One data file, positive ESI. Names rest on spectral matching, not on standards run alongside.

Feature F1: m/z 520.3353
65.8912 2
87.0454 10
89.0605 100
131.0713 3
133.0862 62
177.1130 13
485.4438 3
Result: C22H46O12, seen as [M+NH4]+. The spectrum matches undecaethylene glycol, OCCOCCOCCOCCOCCOCCOCCOCCOCCOCCOCCO (MSI level 2). Regioisomers cannot be ruled out by MS2. Compound class: Organic oxygen compounds > Organooxygen compounds. Observed at 23.8 min.
Assigned peaks: 177.1130 C8H17O4+ (*CCOCCOCCOCCO) | 133.0862 C6H13O3+ (*CCOCCOCCO) | 131.0713 C6H11O3+ | 89.0605 C4H9O2+ (*CCOCCO) | 87.0454 C4H7O2+

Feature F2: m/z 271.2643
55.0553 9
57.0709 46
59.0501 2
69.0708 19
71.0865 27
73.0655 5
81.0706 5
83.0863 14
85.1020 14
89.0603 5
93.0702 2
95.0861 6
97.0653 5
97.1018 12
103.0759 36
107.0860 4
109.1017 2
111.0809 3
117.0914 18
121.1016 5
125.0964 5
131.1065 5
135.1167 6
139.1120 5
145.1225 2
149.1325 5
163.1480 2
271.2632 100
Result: C17H35O2+; most likely C17H34O2 as [M+H]+. No structure assigned. Likely class: Fatty Acyls. (p = 0.99). Observed at 23.8 min.
Ranked candidates for C17H34O2 [M+H]+: Methyl hexadecanoate, CCCCCCCCCCCCCCCC(=O)OC, p=0.38 | not listed, p=0.62
Assigned peaks: 271.2632 C17H35O2+ (precursor) | 149.1325 C11H17+ (loss of C6H18O2) | 145.1225 C8H17O2+ (loss of C9H18) | 139.1120 C9H15O+ (loss of C8H20O) | 135.1167 C10H15+ (loss of C7H20O2) | 131.1065 C7H15O2+ (loss of C10H20) | 125.0964 C8H13O+ (loss of C9H22O) | 121.1016 C9H13+ (loss of C8H22O2) | 117.0914 C6H13O2+ (loss of C11H22) | 111.0809 C7H11O+ (loss of C10H24O) | 109.1017 C8H13+ (loss of C9H22O2) | 107.0860 C8H11+ (loss of C9H24O2) | 103.0759 C5H11O2+ (loss of C12H24) | 97.1018 C7H13+ (loss of C10H22O2) | 97.0653 C6H9O+ (loss of C11H26O) | 95.0861 C7H11+ (loss of C10H24O2) | 93.0702 C7H9+ (loss of C10H26O2) | 85.1020 C6H13+ (loss of C11H22O2) | 83.0863 C6H11+ (loss of C11H24O2) | 81.0706 C6H9+ (loss of C11H26O2) | 73.0655 C4H9O+ (loss of C13H26O) | 71.0865 C5H11+ | 69.0708 C5H9+ | 59.0501 C3H7O+ | 57.0709 C4H9+ | 55.0553 C4H7+

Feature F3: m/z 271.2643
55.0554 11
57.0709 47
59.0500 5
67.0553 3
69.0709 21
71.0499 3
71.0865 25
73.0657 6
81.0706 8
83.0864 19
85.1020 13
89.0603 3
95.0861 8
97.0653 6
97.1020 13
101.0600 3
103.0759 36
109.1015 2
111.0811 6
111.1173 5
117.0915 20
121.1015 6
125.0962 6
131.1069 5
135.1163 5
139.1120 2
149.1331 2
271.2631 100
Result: C17H35O2+; most likely C17H34O2 as [M+H]+. No structure assigned. Likely class: Fatty Acyls. (p = 0.99). Observed at 23.9 min.
Ranked candidates for C17H34O2 [M+H]+: Methyl hexadecanoate, CCCCCCCCCCCCCCCC(=O)OC, p=0.38 | not listed, p=0.62
Assigned peaks: 271.2631 C17H35O2+ (precursor) | 149.1331 C11H17+ (loss of C6H18O2) | 139.1120 C9H15O+ (loss of C8H20O) | 131.1069 C7H15O2+ (loss of C10H20) | 125.0962 C8H13O+ (loss of C9H22O) | 121.1015 C9H13+ (loss of C8H22O2) | 117.0915 C6H13O2+ (loss of C11H22) | 111.1173 C8H15+ (loss of C9H20O2) | 111.0811 C7H11O+ (loss of C10H24O) | 109.1015 C8H13+ (loss of C9H22O2) | 103.0759 C5H11O2+ (loss of C12H24) | 101.0600 C5H9O2+ (loss of C12H26) | 97.1020 C7H13+ (loss of C10H22O2) | 97.0653 C6H9O+ (loss of C11H26O) | 95.0861 C7H11+ (loss of C10H24O2) | 85.1020 C6H13+ (loss of C11H22O2) | 83.0864 C6H11+ (loss of C11H24O2) | 81.0706 C6H9+ (loss of C11H26O2) | 73.0657 C4H9O+ (loss of C13H26O) | 71.0865 C5H11+ | 71.0499 C4H7O+ | 69.0709 C5H9+ | 67.0553 C5H7+ | 59.0500 C3H7O+ | 57.0709 C4H9+ | 55.0554 C4H7+

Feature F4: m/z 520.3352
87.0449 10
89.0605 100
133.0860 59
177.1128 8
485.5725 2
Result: undecaethylene glycol, C22H46O12, [M+NH4]+, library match (level 2). SMILES OCCOCCOCCOCCOCCOCCOCCOCCOCCOCCOCCO Isomers are not excluded. Belongs to Organic oxygen compounds / Organooxygen compounds. Observed at 23.9 min.
Assigned peaks: 177.1128 C8H17O4+ (*CCOCCOCCOCCO) | 133.0860 C6H13O3+ (*CCOCCOCCO) | 89.0605 C4H9O2+ (*CCOCCO) | 87.0449 C4H7O2+

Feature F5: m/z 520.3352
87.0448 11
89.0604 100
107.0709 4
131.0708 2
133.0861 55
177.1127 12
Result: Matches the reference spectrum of undecaethylene glycol. Formula C22H46O12, ion [M+NH4]+, structure OCCOCCOCCOCCOCCOCCOCCOCCOCCOCCOCCO. Class: Organic oxygen compounds / Organooxygen compounds. Observed at 23.9 min.
Assigned peaks: 177.1127 C8H17O4+ (*CCOCCOCCOCCO) | 133.0861 C6H13O3+ (*CCOCCOCCO) | 131.0708 C6H11O3+ | 89.0604 C4H9O2+ (*CCOCCO) | 87.0448 C4H7O2+

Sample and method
Sample origin: Streptomyces coelicolor
Mass spectrometer: Diones UltiMate 3000
Preparation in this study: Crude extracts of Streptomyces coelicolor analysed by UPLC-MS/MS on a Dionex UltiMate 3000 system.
Data set: Streptomyces data August 2019
